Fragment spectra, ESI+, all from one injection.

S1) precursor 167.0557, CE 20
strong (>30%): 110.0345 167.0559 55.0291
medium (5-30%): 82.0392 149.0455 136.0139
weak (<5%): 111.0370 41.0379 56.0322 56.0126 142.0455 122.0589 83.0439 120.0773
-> Peaks explained: 149.0455 C6H5N4O+, 110.0345 C4H4N3O+, 82.0392 C3H4N3+, 55.0291 C2H3N2+, 41.0379 C3H5+. The ion is C6H7N4O2+. Likely class: Imidazopyrimidines. RT = 5.2 min

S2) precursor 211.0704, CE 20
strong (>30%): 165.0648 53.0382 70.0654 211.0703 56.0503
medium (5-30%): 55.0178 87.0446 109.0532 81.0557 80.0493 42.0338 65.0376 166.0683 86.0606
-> Main product ions: 165.0648 C8H9N2O2+, 70.0654 C4H8N+, 53.0382 C4H5+. The ion is C9H11N2O4+. Likely class: Carboxylic acids and derivatives. RT = 5.2 min

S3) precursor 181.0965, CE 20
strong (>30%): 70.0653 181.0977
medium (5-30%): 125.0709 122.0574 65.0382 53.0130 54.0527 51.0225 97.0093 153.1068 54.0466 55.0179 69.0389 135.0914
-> The ion is C9H13N2O2+. RT = 5.2 min

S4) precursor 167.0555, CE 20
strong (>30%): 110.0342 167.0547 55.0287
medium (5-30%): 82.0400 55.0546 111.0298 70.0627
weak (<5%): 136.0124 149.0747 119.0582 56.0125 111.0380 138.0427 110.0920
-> The ion is C6H7N4O2+. RT = 5.2 min

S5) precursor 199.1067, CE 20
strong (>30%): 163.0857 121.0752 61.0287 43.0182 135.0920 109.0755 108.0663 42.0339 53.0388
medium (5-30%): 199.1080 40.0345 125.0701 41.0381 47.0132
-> The ion is C9H15N2O3+. Likely class: Diazines. RT = 5.2 min

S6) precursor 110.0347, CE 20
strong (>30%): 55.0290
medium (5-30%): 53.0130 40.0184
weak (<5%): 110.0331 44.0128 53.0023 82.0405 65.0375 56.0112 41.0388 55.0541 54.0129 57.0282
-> The ion is C4H4N3O+. Possibly formed in the source. RT = 5.2 min

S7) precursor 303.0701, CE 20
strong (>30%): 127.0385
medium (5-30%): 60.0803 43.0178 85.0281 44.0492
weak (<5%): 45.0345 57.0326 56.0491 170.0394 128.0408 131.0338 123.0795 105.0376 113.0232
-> Likely formula C12H14O9 ([M+H]+, ion C12H15O9+). Likely class: Organooxygen compounds. RT = 5.2 min

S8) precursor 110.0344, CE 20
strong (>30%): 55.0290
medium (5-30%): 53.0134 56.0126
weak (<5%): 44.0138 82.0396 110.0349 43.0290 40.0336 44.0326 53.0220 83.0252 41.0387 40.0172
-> The ion is C4H4N3O+. Possibly formed in the source. RT = 5.2 min

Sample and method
Organism: Homo sapiens
MS platform: Bruker TIMS tof MS
Preparation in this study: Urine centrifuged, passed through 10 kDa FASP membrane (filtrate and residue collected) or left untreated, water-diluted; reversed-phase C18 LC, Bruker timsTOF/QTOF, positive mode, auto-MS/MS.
Sample metadata: extract: FASP residue (concentrate); material: urine; chromatography: Reversed phase; Bruker Intensity Solo 1.8 C18-2 (2.1 × 100 mm 1.8 μm 90 Å)
Title: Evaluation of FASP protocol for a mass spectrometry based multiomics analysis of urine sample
